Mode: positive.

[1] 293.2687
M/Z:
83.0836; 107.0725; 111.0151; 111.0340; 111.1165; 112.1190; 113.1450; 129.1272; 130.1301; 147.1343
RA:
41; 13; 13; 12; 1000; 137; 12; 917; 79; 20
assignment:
-; -; -; -; C8H15+; -; -; C8H17O+; -; -
Annotation: Composition C16H37O4+; not identified further. Elutes at 222 s.

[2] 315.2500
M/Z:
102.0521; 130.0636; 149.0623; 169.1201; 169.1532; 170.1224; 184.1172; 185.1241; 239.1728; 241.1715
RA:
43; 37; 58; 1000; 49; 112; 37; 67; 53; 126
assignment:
-; -; -; C8H18NaO2+; -; -; -; -; -; -
Annotation: Composition C16H36NaO4+; not identified further. Another ion of the same compound would help confirm this. Elutes at 223 s.

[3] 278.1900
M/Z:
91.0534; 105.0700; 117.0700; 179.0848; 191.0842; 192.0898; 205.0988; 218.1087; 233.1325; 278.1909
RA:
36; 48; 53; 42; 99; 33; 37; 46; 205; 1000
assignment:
C7H7+; C8H9+; C9H9+; C14H11+; C15H11+; -; -; -; C18H17+; C20H24N+ (precursor)
Annotation: Composition C20H24N+; not identified further. Elutes at 252 s.

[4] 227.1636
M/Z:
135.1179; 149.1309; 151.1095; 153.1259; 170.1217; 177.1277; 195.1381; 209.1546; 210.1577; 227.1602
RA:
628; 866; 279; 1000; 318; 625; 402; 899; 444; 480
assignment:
C10H15+; C11H17+; -; C10H17O+; -; C12H17O+; C12H19O2+; C13H21O2+; -; -
Annotation: Composition C13H23O3+; not identified further. Elutes at 323 s.
Candidates for C13H22O3 [M+H]+, with the chance of each: Methyl dihydrojasmonate, CCCCCC1C(=O)CCC1CC(=O)OC 0.25; Methyl cucurbate, CCC=CCC1C(O)CCC1CC(=O)OC 0.06; methyl 2-[2-(3-methylbutyl)-3-oxocyclopentyl]acetate, COC(=O)CC1CCC(=O)C1CCC(C)C 0.05; none of these 0.64

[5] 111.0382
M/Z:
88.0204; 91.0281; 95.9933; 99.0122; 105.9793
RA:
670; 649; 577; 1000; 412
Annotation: No confident match or formula. Elutes at 378 s.

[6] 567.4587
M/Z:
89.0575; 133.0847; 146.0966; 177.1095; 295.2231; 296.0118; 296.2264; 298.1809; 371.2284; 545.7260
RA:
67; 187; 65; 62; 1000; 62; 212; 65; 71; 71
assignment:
-; -; -; -; C16H32NaO3+; -; -; -; -; -
Annotation: Ion C32H64NaO6+, likely [2M+Na]+ of C16H32O3; structure open. Another ion of the same compound would help confirm this. Elutes at 427 s.

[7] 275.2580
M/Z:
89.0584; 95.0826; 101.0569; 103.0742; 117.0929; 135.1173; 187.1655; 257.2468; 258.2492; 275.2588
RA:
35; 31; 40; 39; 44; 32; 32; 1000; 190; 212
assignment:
-; -; -; -; -; -; -; C16H33O2+; -; C16H35O3+ (precursor)
Annotation: Composition C16H35O3+; not identified further. Another ion of the same compound would help confirm this. Elutes at 475 s.

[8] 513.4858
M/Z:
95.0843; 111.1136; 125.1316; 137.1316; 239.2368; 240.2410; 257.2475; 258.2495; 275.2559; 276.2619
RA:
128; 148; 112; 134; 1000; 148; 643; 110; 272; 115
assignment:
C7H11+; -; C9H17+; C10H17+; C16H31O+; -; C16H33O2+; -; C16H35O3+; -
Annotation: Composition C32H65O4+; not identified further. Elutes at 475 s.

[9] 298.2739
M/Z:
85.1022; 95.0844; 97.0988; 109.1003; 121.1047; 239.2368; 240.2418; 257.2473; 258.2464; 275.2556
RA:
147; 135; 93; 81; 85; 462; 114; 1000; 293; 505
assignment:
C6H13+; C7H11+; -; C8H13+; -; C16H31O+; -; C16H33O2+; -; -
Annotation: Composition C18H36NO2+; not identified further. Elutes at 476 s.

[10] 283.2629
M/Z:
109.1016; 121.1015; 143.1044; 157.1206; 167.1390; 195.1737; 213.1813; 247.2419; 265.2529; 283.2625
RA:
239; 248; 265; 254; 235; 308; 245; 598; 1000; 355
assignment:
C8H13+; C9H13+; -; -; -; C13H23O+; -; C18H31+; C18H33O+; C18H35O2+ (precursor)
Annotation: Composition C18H35O2+; not identified further. Elutes at 481 s.

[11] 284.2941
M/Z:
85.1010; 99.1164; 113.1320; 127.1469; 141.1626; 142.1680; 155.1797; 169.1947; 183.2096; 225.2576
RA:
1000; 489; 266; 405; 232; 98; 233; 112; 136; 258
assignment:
C6H13+; C7H15+; C8H17+; C9H19+; C10H21+; -; C11H23+; C12H25+; C13H27+; C16H33+
Annotation: Composition C18H38NO+; not identified further. Elutes at 497 s.

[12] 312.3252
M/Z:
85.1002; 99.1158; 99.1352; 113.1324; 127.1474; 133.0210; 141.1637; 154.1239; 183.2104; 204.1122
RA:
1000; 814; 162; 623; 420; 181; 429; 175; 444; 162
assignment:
C6H13+; C7H15+; -; C8H17+; C9H19+; -; C10H21+; -; C13H27+; -
Annotation: Composition C20H42NO+; not identified further. Elutes at 535 s.

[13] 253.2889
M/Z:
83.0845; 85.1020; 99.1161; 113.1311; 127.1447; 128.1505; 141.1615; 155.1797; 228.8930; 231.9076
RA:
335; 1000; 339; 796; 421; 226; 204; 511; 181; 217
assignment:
C6H11+; C6H13+; C7H15+; C8H17+; -; -; -; C11H23+; -; -
Annotation: Composition C18H37+; not identified further. Elutes at 536 s.

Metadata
Source given for the study: Homo sapiens
Acquired on: maXis
Preparation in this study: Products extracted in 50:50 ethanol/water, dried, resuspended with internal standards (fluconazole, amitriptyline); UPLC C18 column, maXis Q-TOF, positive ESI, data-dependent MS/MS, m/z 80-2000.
This injection: method: UPLC-Q-TOF maXis positive mode; material: personal beauty product
Title: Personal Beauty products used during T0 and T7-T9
